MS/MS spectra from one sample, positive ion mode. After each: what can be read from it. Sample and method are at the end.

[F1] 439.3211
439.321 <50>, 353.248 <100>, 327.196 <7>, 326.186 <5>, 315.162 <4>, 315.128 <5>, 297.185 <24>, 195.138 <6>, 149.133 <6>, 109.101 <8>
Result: Composition C29H43O3+; not identified further. Estimated probability 0.97. Retention 11.1 min.
Peak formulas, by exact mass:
- 109.101 = C8H13+
- 149.133 = C11H17+
- 195.138 = C12H19O2+
- 297.185 = C20H25O2+
- 327.196 = C21H27O3+
- 353.248 = C24H33O2+ loss of C5H10O
- 439.321 = C29H43O3+ precursor

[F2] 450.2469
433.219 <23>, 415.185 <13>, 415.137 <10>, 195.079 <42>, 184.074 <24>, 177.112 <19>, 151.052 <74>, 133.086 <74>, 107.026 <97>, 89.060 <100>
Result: Composition C18H41ClNO9+; not identified further. Likely class: Organooxygen compounds. Estimated probability 0.98. Retention 5.1 min.
Peak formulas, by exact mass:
- 89.060 = C4H9O2+
- 107.026 = C4H8ClO+
- 133.086 = C6H13O3+
- 151.052 = C6H12ClO2+
- 177.112 = C8H17O4+
- 184.074 = C6H15ClNO3+
- 195.079 = C8H16ClO3+
- 433.219 = C18H38ClO9+ loss of NH3

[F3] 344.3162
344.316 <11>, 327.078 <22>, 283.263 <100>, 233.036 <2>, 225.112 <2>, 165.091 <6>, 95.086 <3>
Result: Composition C20H42NO3+; not identified further. Likely class: Fatty Acyls. Estimated probability 1.00. Retention 10.2 min.
Peak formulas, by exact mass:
- 283.263 = C18H35O2+ loss of C2H7NO
- 344.316 = C20H42NO3+ precursor

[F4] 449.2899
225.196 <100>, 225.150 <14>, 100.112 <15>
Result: No annotation. Retention 8.4 min.

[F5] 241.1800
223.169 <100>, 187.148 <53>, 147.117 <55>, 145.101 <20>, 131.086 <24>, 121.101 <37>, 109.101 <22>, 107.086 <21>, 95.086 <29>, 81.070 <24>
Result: Level 3: related to FA 18:2;O, with -C4H8 (-56.0626 Da). That gives C14H24O3 ([M+H]+). The scaffold is a hypothesis. Retention 9.0 min.
Peak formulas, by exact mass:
- 81.070 = C6H9+
- 95.086 = C7H11+
- 107.086 = C8H11+
- 109.101 = C8H13+
- 121.101 = C9H13+
- 131.086 = C10H11+
- 145.101 = C11H13+ loss of C3H12O3
- 147.117 = C11H15+ loss of C3H10O3
- 187.148 = C14H19+ loss of 3 H2O
- 223.169 = C14H23O2+ loss of H2O

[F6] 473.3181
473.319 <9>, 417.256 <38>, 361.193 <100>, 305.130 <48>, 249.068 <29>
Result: Likely formula C29H45O3P ([M+H]+, ion C29H46O3P+). Likely class: Benzene and substituted derivatives. Estimated probability 0.93. Retention 11.7 min.
Candidates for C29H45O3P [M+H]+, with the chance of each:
- CC(C)(C)c1ccc(OP(C)(=O)Oc2ccc(C(C)(C)C)cc2C(C)(C)C)c(C(C)(C)C)c1: 0.25
- bis(2,4-ditert-butylphenyl) methyl phosphite, COP(Oc1ccc(C(C)(C)C)cc1C(C)(C)C)Oc1ccc(C(C)(C)C)cc1C(C)(C)C: 0.14
- Cc1cc(C(C)(C)C)c(OP(O)Oc2ccc(C(C)(C)C)cc2C(C)(C)C)c(C(C)(C)C)c1: 0.11
- none of these: 0.50
Peak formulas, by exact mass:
- 249.068 = C13H14O3P+
- 305.130 = C17H22O3P+
- 361.193 = C21H30O3P+
- 417.256 = C25H38O3P+ loss of C4H8
- 473.319 = C29H46O3P+ precursor

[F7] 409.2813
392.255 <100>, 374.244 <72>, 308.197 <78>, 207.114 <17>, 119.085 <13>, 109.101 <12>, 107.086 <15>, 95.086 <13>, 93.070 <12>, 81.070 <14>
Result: Formula only (level 4): ion C21H37N4O4+; adduct uncertain. Retention 10.0 min.
Peak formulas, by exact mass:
- 81.070 = C6H9+
- 93.070 = C7H9+
- 95.086 = C7H11+
- 107.086 = C8H11+
- 109.101 = C8H13+
- 119.085 = C9H11+
- 308.197 = C16H26N3O3+
- 374.244 = C21H32N3O3+ loss of H2O + NH3
- 392.255 = C21H34N3O4+ loss of NH3

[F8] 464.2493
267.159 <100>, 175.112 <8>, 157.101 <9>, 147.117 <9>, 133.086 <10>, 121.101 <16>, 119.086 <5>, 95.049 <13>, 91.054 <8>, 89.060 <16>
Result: Likely formula C21H34O10 ([M+NH4]+, ion C21H38NO10+). Estimated probability 0.88. Retention 5.9 min.
Peak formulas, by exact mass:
- 89.060 = C4H9O2+
- 91.054 = C7H7+
- 95.049 = C6H7O+
- 119.086 = C9H11+
- 121.101 = C9H13+
- 133.086 = C6H13O3+
- 147.117 = C11H15+
- 157.101 = C12H13+
- 175.112 = C12H15O+
- 267.159 = C15H23O4+

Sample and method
Source given for the study: Ocean Environmental Samples
Mass spectrometer: Q Exactive
Method: Q Exactive
Project: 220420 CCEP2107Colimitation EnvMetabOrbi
Keywords: Ocean
Repository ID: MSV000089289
